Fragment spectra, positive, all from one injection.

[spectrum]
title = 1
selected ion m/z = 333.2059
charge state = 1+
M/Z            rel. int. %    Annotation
81.0702        19.0           C6H9+
91.0545        23.6           C7H7+
107.0856       20.3           C8H11+
147.0807       68.5           C10H11O+ (C10H18O3 lost)
147.1171       18.3           C11H15+ (C9H14O4 lost)
173.1328       16.3           C13H17+ (C7H12O4 lost)
269.1900       34.6           C19H25O+ (CH2O2 + H2O lost)
287.2005       48.1           C19H27O2+ (CH2O2 lost)
315.1960       100.0          C20H27O3+ (H2O lost)
333.2062       92.3           precursor
-> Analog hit: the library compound | CC1CCC2(CO)C(C(=O)O)=CCCC2C1(C)CCC(CO)CCO | [M+H-2H2O]+ | delta +13.9793 | +O -H2. Ion formula C20H29O4+. The scaffold is a hypothesis. Eluted at 4.4 min.

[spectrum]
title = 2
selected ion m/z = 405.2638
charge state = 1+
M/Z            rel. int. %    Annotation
105.0697       15.0           C8H9+
107.0858       14.1           C8H11+
121.1010       13.5           C9H13+
157.1017       33.0           C12H13+
159.1172       15.5           C12H15+
341.2471       28.0           C23H33O2+ (CH2O2 + H2O lost)
351.2332       40.8           C24H31O2+ (3 H2O lost)
369.2423       90.3           C24H33O3+ (2 H2O lost)
387.2546       75.3           C24H35O4+ (H2O lost)
405.2661       100.0          precursor
-> Likely formula C24H36O5 ([M+H]+, ion C24H37O5+). Likely class: Steroids and steroid derivatives. Eluted at 4.5 min.
Possible structures for C24H36O5 [M+H]+ (probability): 0.15 12alpha-hydroxy-3,7-diketocholanic acid, CC(CCC(=O)O)C1CCC2C3C(=O)CC4CC(=O)CCC4(C)C3CC(O)C12C; 0.09 3alpha,12alpha-Dihydroxy-6-oxo-5beta-chol-7-en-24-oic Acid, CC(CCC(=O)O)C1CCC2C3=CC(=O)C4CC(O)CCC4(C)C3CC(O)C21C; 0.04 6,7-diketolithocholic acid, CC(CCC(=O)O)C1CCC2C3C(=O)C(=O)C4CC(O)CCC4(C)C3CCC12C; 0.04 3alpha-Hydroxy-1,7-dioxo-5beta-cholan-24-oic Acid, CC(CCC(=O)O)C1CCC2C3C(=O)CC4CC(O)CC(=O)C4(C)C3CCC12C; 0.03 2beta,3beta-Dihydroxy-6-oxo-5alpha-chol-7-en-24-oic acid, CC(CCC(=O)O)C1CCC2C3=CC(=O)C4CC(O)C(O)CC4(C)C3CCC21C; 0.65 other

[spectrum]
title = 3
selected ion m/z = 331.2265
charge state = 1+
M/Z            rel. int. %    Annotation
81.0701        14.9           C6H9+
95.0856        13.8           C7H11+
107.0856       16.0           C8H11+
133.1014       15.7           C10H13+ (C11H18O3 lost)
145.1012       13.2           C11H13+ (C10H18O3 lost)
147.1170       28.0           C11H15+ (C10H16O3 lost)
193.1224       35.3           C12H17O2+ (C9H14O lost)
285.1854       32.7           C19H25O2+ (C2H6O lost)
295.2047       13.8
331.2270       100.0          precursor
-> Ion formula C21H31O3+; adduct and structure open. Eluted at 4.5 min.

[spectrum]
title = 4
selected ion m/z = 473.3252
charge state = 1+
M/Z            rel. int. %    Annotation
81.0701        11.5           C6H9+
107.0857       15.0           C8H11+
109.1013       20.7           C8H13+
121.1013       14.0           C9H13+
127.1121       11.5           C8H15O+
145.1016       11.0           C11H13+
159.1174       14.3           C12H15+
173.1327       12.4           C13H17+
455.3166       15.6           C29H43O4+ (H2O lost)
473.3250       100.0          precursor
-> Ion formula C29H45O5+; adduct and structure open. Eluted at 4.5 min.

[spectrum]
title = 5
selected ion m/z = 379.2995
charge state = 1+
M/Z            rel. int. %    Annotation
81.0702        12.7           C6H9+
109.1014       26.4           C8H13+
119.0859       11.0           C9H11+
145.1012       11.3           C11H13+
197.1326       11.3           C15H17+ (C12H22O lost)
211.1484       13.2           C16H19+ (C11H20O lost)
225.1647       10.4           C17H21+ (C10H18O lost)
253.1956       15.3           C19H25+ (C8H14O lost)
361.2886       15.2           C27H37+ (H2O lost)
379.2998       100.0          precursor
-> Ion formula C27H39O+; adduct and structure open. Likely class: Steroids and steroid derivatives. Eluted at 4.5 min.

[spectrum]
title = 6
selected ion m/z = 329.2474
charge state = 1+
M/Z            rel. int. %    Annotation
107.0858       27.0           C8H11+
121.1013       28.7           C9H13+
133.1012       25.7           C10H13+ (C12H20O2 lost)
145.1013       31.5           C11H13+ (C11H20O2 lost)
147.1171       28.7           C11H15+ (C11H18O2 lost)
161.1327       38.3           C12H17+ (C10H16O2 lost)
175.1485       26.8           C13H19+ (C9H14O2 lost)
255.2109       85.6           C19H27+ (C3H6O2 lost)
311.2365       34.7           C22H31O+ (H2O lost)
329.2467       100.0          precursor
-> Ion formula C22H33O2+; adduct and structure open. Likely class: Steroids and steroid derivatives. Possibly formed in the source. Eluted at 4.5 min.

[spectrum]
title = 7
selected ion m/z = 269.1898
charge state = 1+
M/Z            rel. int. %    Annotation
95.0856        11.0           C7H11+ (C12H14O lost)
143.0859       9.8            C11H11+ (C8H14O lost)
157.1018       8.9            C12H13+ (C7H12O lost)
159.1169       10.8           C12H15+ (C7H10O lost)
195.1174       10.0           C15H15+ (C4H10O lost)
197.1325       10.2           C15H17+ (C4H8O lost)
209.1323       15.7           C16H17+ (C3H8O lost)
227.1436       18.0           C16H19O+ (C3H6 lost)
251.1794       21.1           C19H23+ (H2O lost)
269.1902       100.0          precursor
-> Ion formula C19H25O+; adduct and structure open. Eluted at 4.5 min.

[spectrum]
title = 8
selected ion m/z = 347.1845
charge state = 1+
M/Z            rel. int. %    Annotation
95.0856        17.2           C7H11+
107.0858       23.0           C8H11+
133.1015       10.9           C10H13+
165.0526       22.9
227.1432       10.4           C16H19O+ (C4H8O4 lost)
255.1743       34.8           C18H23O+ (C2H4O4 lost)
283.1701       44.3           C19H23O2+ (CH2O2 + H2O lost)
301.1790       58.2           C19H25O3+ (CH2O2 lost)
329.1744       22.2           C20H25O4+ (H2O lost)
347.1848       100.0          precursor
-> Ion formula C20H27O5+; adduct and structure open. Eluted at 4.5 min.

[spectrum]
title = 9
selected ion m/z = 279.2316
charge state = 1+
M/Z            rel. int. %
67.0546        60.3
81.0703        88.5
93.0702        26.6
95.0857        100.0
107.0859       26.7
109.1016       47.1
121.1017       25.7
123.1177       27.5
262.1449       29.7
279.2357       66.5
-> No confident match or formula. Eluted at 4.5 min.

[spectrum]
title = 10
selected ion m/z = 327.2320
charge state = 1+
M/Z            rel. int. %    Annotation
81.0701        14.6           C6H9+
95.0853        13.7           C7H11+
105.0697       12.7           C8H9+
133.1013       54.8           C10H13+ (C12H18O2 lost)
145.1008       14.2           C11H13+ (C11H18O2 lost)
159.1174       13.4           C12H15+ (C10H16O2 lost)
185.1333       11.9           C14H17+ (C8H14O2 lost)
202.0839       52.4
253.1948       28.4           C19H25+ (C3H6O2 lost)
327.2328       100.0          precursor
-> Ion formula C22H31O2+; adduct and structure open. Eluted at 4.5 min.

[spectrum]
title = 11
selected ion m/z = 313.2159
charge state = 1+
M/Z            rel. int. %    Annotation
95.0857        11.8           C7H11+
109.1012       11.7           C8H13+
121.1011       14.9           C9H13+ (C12H16O2 lost)
145.1013       12.2           C11H13+ (C10H16O2 lost)
173.1327       16.7           C13H17+ (C8H12O2 lost)
189.0913       12.8           C12H13O2+ (C9H16 lost)
267.1748       13.4           C19H23O+ (C2H6O lost)
267.2105       24.7           C20H27+ (CH2O2 lost)
295.2050       16.8           C21H27O+ (H2O lost)
313.2157       100.0          precursor
-> Ion formula C21H29O2+; adduct and structure open. Eluted at 4.5 min.

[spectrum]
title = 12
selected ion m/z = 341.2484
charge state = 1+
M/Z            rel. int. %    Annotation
105.0697       12.7           C8H9+
107.0861       14.3           C8H11+
147.1172       12.7           C11H15+ (C12H18O2 lost)
159.1171       14.2           C12H15+ (C11H18O2 lost)
171.1169       17.3           C13H15+ (C10H18O2 lost)
213.1635       13.4           C16H21+ (C7H12O2 lost)
281.2260       17.2           C21H29+ (C2H4O2 lost)
283.1297       12.9
323.2362       13.7           C23H31O+ (H2O lost)
341.2482       100.0          precursor
-> Ion formula C23H33O2+; adduct and structure open. Likely class: Steroids and steroid derivatives. Eluted at 4.5 min.

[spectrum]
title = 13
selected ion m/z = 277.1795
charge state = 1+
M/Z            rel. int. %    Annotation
95.0857        10.8           C7H11+ (C10H14O3 lost)
97.0648        13.3           C6H9O+ (C11H16O2 lost)
109.0649       36.3           C7H9O+ (C10H16O2 lost)
121.1013       38.8           C9H13+ (C8H12O3 lost)
123.0805       58.4           C8H11O+ (C9H14O2 lost)
139.1119       13.5           C9H15O+ (C8H10O2 lost)
173.1325       11.5           C13H17+ (C4H8O3 lost)
213.1640       25.9           C16H21+ (CH2O2 + H2O lost)
231.1746       73.1           C16H23O+ (CH2O2 lost)
277.1798       100.0          precursor
-> Likely formula C17H24O3 ([M+H]+, ion C17H25O3+). Eluted at 4.6 min.
Possible structures for C17H24O3 [M+H]+ (probability): 0.41 13-Keto-8(14)-Podocarpen-18-oic acid, CC1(C(=O)O)CCCC2(C)C3CCC(=O)C=C3CCC12; 0.04 CC1(C(=O)O)CCC2C(CCC3=CC(=O)CCC32C)C1; 0.03 CC(C)=C1CC(C)(C(=O)O)C23CCCC12CC(=O)CC3; 0.52 other

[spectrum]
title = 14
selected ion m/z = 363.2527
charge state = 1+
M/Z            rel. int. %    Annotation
69.0703        76.5           C5H9+
97.0651        30.2           C6H9O+
107.0857       26.3           C8H11+
115.0755       100.0          C6H11O2+
145.1013       27.9           C11H13+
147.1169       28.0           C11H15+
159.1168       49.3           C12H15+
253.1952       54.9           C19H25+ (C3H10O4 lost)
327.2321       46.9           C22H31O2+ (2 H2O lost)
345.2428       98.9           C22H33O3+ (H2O lost)
-> Ion formula C22H35O4+; adduct and structure open. Likely class: Steroids and steroid derivatives. Eluted at 4.6 min.

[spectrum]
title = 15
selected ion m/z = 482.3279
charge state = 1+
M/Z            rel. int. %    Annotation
75.0267        100.0          C3H7S+
92.0530        30.7           C3H10NS+
159.1167       10.2           C12H15+
174.0949       14.3           C8H16NOS+
213.1638       8.0            C16H21+
319.2417       8.6            C24H31+ (C3H17NO4S lost)
337.2526       17.7           C24H33O+ (C3H15NO3S lost)
393.2795       9.9
428.2987       28.7           C27H42NOS+ (3 H2O lost)
446.3091       34.2           C27H44NO2S+ (2 H2O lost)
-> Likely formula C27H47NO4S ([M+H]+, ion C27H48NO4S+). Likely class: Steroids and steroid derivatives. Eluted at 4.6 min.
Possible structures for C27H47NO4S [M+H]+ (probability): 0.45 CSCCNC(=O)CCC(C)C1CCC2C3C(O)CC4CC(O)CCC4(C)C3CC(O)C12C; 0.14 CSCCNC(=O)CCC(C)C1CCC2C3C(O)C(O)C4CC(O)CCC4(C)C3CCC12C; 0.03 CSCCNC(=O)CCC(C)C1C(O)CC2C3C(O)CC4CC(O)CCC4(C)C3CCC21C (in silico); 0.38 other

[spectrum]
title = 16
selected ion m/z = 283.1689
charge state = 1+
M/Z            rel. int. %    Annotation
95.0856        8.8            C7H11+ (C12H12O2 lost)
143.0857       11.5           C11H11+ (C8H12O2 lost)
181.1013       18.4           C14H13+ (C5H10O2 lost)
189.0911       11.3           C12H13O2+ (C7H10 lost)
195.1169       14.3           C15H15+ (C4H8O2 lost)
203.1068       10.5           C13H15O2+ (C6H8 lost)
227.1070       36.9           C15H15O2+ (C4H8 lost)
237.1640       100.0          C18H21+ (CH2O2 lost)
238.1672       9.0
283.1685       62.3           precursor
-> Ion formula C19H23O2+; adduct and structure open. Eluted at 4.6 min.

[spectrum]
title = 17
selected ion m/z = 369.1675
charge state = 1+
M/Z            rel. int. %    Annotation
81.0701        3.7            C6H9+
133.1012       4.0            C10H13+
237.1640       8.4            C18H21+ (C2H5NaO5 lost)
283.1699       21.6           C19H23O2+ (CH3NaO3 lost)
329.1768       6.7
351.1573       77.1           C20H24NaO4+ (H2O lost)
351.2314       6.4
352.1594       6.8
369.1678       100.0          precursor
-> Likely formula C20H26O5 ([M+Na]+, ion C20H26NaO5+). Eluted at 4.6 min.

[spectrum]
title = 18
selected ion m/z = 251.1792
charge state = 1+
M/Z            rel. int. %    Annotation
181.1014       6.2            C14H13+ (C5H10 lost)
195.1170       100.0          C15H15+ (C4H8 lost)
196.1205       7.7
209.1326       9.7            C16H17+ (C3H6 lost)
221.1325       4.3            C17H17+ (C2H6 lost)
223.1486       11.2           C17H19+ (C2H4 lost)
236.1562       11.4           C18H20+•
251.1797       98.0           precursor
-> Ion formula C19H23+; adduct and structure open. Eluted at 4.6 min.

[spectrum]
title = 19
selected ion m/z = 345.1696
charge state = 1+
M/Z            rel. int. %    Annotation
157.1014       6.5            C12H13+ (C8H12O5 lost)
177.0548       7.7            C10H9O3+ (C10H16O2 lost)
217.0863       100.0          C13H13O3+ (C7H12O2 lost)
218.0897       5.2
229.0862       7.9            C14H13O3+ (C6H12O2 lost)
243.1018       7.0            C15H15O3+ (C5H10O2 lost)
253.1588       8.4            C18H21O+ (C2H4O4 lost)
299.1640       13.7           C19H23O3+ (CH2O2 lost)
345.1701       42.2           precursor
-> Ion formula C20H25O5+; adduct and structure open. Likely class: Prenol lipids. Eluted at 4.6 min.

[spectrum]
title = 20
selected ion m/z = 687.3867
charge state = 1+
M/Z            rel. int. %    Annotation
337.1779       42.0           C20H26NaO3+
355.1887       100.0          C20H28NaO4+
356.1922       11.7
-> Ion formula C40H56NaO8+; adduct and structure open. Eluted at 4.6 min.

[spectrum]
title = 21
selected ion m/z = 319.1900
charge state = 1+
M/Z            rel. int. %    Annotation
91.0544        31.1           C7H7+
97.1013        29.9           C7H13+
149.0963       25.5           C10H13O+ (C9H14O3 lost)
165.0913       100.0          C10H13O2+ (C9H14O2 lost)
177.0911       42.6           C11H13O2+ (C8H14O2 lost)
203.1068       93.6           C13H15O2+ (C6H12O2 lost)
273.1862       23.2           C18H25O2+ (CH2O2 lost)
273.2208       26.4
301.1800       53.3           C19H25O3+ (H2O lost)
319.1900       49.2           precursor
-> Ion formula C19H27O4+; adduct and structure open. Eluted at 4.7 min.

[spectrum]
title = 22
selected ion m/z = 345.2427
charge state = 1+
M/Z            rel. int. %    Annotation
105.0701       40.9           C8H9+
121.1012       32.1           C9H13+
133.1012       35.6           C10H13+
145.1013       29.2           C11H13+
147.1169       28.6           C11H15+ (C11H18O3 lost)
159.1171       81.6           C12H15+ (C10H18O3 lost)
253.1952       77.1
271.2056       41.8
327.2321       100.0          C22H31O2+ (H2O lost)
345.2429       77.6           precursor
-> Level 3: related to the [M+H]+ ion of pregnenolone, CC(=O)C1CCC2C3CC=C4CC(O)CCC4(C)C3CCC12C, with +CO (+27.9949 Da). Formula C22H32O3, [M+H]+. The link is tentative. Eluted at 4.7 min.

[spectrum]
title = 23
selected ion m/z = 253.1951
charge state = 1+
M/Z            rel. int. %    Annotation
155.0857       7.6            C12H11+ (C7H14 lost)
157.1015       14.5           C12H13+ (C7H12 lost)
169.1012       5.9            C13H13+ (C6H12 lost)
171.1173       13.7           C13H15+ (C6H10 lost)
183.1165       13.5           C14H15+ (C5H10 lost)
193.1221       7.3
197.1326       48.1           C15H17+ (C4H8 lost)
211.1478       10.4           C16H19+ (C3H6 lost)
235.1327       6.0
253.1954       100.0          precursor
-> Ion formula C19H25+; adduct and structure open. Eluted at 4.7 min.

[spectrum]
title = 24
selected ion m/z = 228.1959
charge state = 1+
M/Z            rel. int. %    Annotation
55.0549        23.9           C4H7+ (C9H19NO2 lost)
67.0547        33.9           C5H7+ (C8H19NO2 lost)
81.0702        41.8           C6H9+ (C7H17NO2 lost)
83.0857        46.5           C6H11+ (C7H15NO2 lost)
95.0855        100.0          C7H11+ (C6H15NO2 lost)
97.1013        28.6           C7H13+ (C6H13NO2 lost)
109.1014       70.0           C8H13+ (C5H13NO2 lost)
119.0859       33.5           C9H11+ (C4H15NO2 lost)
175.1485       64.9           C13H19+ (2 H2O + NH3 lost)
193.1591       26.1           C13H21O+ (H2O + NH3 lost)
-> Ion formula C13H26NO2+; adduct and structure open. Likely class: Fatty Acyls. Eluted at 4.7 min.

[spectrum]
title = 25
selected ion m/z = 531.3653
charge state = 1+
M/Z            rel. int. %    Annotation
99.8707        0.9
109.1015       1.0            C8H13+
191.1042       1.2            C10H16NaO2+
345.2422       3.9            C22H33O3+ (C8H19NaO3 lost)
361.2350       2.0            C20H34NaO4+ (C10H18O2 lost)
363.2525       3.8
429.2998       1.1
447.3103       1.4
513.3516       2.9
531.3677       100.0          precursor
-> Ion formula C30H52NaO6+; adduct and structure open. Eluted at 4.7 min.

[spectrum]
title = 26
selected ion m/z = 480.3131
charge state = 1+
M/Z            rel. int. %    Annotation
69.0702        26.8           C5H9+
75.0266        70.2           C3H7S+
81.0703        28.3           C6H9+
95.0856        30.1           C7H11+
157.1010       29.1           C12H13+
307.2419       47.9
325.2532       34.5           C23H33O+ (C4H13NO3S lost)
335.2375       43.0           C24H31O+ (C3H15NO3S lost)
353.2486       30.5           C24H33O2+ (C3H13NO2S lost)
480.3141       100.0          precursor
-> Likely formula C27H45NO4S ([M+H]+, ion C27H46NO4S+). Likely class: Steroids and steroid derivatives. Eluted at 4.7 min.
Possible structures for C27H45NO4S [M+H]+ (probability): 0.11 CSCCNC(=O)C=CC(C)C1CCC2C3C(O)C(O)C4CC(O)CCC4(C)C3CCC12C (in silico); 0.04 CSCCNC(=O)CC=C(C)C1CCC2C3C(O)CC4CC(O)CCC4(C)C3CC(O)C12C (in silico); 0.85 other

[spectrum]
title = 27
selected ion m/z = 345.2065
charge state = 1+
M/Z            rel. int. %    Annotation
81.0702        8.5            C6H9+
107.0857       10.4           C8H11+
109.1013       11.8           C8H13+
133.1013       11.1           C10H13+
151.1121       7.9            C10H15O+ (C11H14O3 lost)
165.0915       28.5           C10H13O2+ (C11H16O2 lost)
189.0909       16.7           C12H13O2+ (C9H16O2 lost)
203.1068       75.6           C13H15O2+ (C8H14O2 lost)
217.1228       9.4            C14H17O2+ (C7H12O2 lost)
345.2070       100.0          precursor
-> Likely formula C21H28O4 ([M+H]+, ion C21H29O4+). Eluted at 4.7 min.
Possible structures for C21H28O4 [M+H]+ (probability): 0.15 CC(=CCCC1(C)C=Cc2c(C)c(O)c(C)c(C)c2O1)CCC(=O)O (in silico); 0.85 other

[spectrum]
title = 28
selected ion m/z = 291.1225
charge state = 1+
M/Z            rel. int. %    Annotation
69.0704        25.0           C5H9+
97.0649        21.5           C6H9O+ (C10H10O4 lost)
149.0603       15.7           C9H9O2+ (C7H10O3 lost)
177.0546       35.8           C10H9O3+ (C6H10O2 lost)
195.0656       100.0          C10H11O4+ (C6H8O lost)
205.1226       6.0            C13H17O2+ (C3H2O3 lost)
245.1168       13.5           C15H17O3+ (CH2O2 lost)
273.1117       21.1           C16H17O4+ (H2O lost)
273.1850       10.1
291.1234       26.2           precursor
-> Likely formula C16H18O5 ([M+H]+, ion C16H19O5+). Eluted at 4.7 min.

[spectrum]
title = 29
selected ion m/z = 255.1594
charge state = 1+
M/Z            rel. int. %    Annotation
57.0705        7.5            C4H9+ (C10H14O4 lost)
109.1013       18.5           C8H13+ (C6H10O4 lost)
130.0653       9.0
137.0963       7.4            C9H13O+ (C5H10O3 lost)
139.0754       13.8           C8H11O2+ (C6H12O2 lost)
149.1328       13.9           C11H17+ (C3H6O4 lost)
151.1483       10.9           C11H19+ (C3H4O4 lost)
167.1433       8.5            C11H19O+ (C3H4O3 lost)
195.1382       100.0          C12H19O2+ (C2H4O2 lost)
255.1581       7.8            precursor
-> Ion formula C14H23O4+; adduct and structure open. Eluted at 4.8 min.

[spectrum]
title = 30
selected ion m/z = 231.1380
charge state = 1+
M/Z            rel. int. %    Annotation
135.0806       43.4           C9H11O+ (C6H8O lost)
161.0965       8.4            C11H13O+ (C4H6O lost)
175.1121       15.2           C12H15O+ (C3H4O lost)
185.1327       8.3            C14H17+ (CH2O2 lost)
187.1120       100.0          C13H15O+ (C2H4O lost)
188.1157       5.6
189.1275       35.3           C13H17O+ (C2H2O lost)
203.1437       7.6            C14H19O+ (CO lost)
213.1277       63.5           C15H17O+ (H2O lost)
231.1383       79.3           precursor
-> Ion formula C15H19O2+; adduct and structure open. Eluted at 4.8 min.

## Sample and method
Species: Rattus norvegicus
MS platform: Q Exactive
Study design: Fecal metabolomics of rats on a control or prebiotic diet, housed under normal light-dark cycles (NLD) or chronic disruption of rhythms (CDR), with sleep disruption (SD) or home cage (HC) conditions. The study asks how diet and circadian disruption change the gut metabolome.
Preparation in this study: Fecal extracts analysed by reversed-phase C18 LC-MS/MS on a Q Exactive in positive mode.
Run details: setting: normal light-dark cycle; material: feces; treatment: prebiotic diet
Title: ONR Primary - Rat - fecal
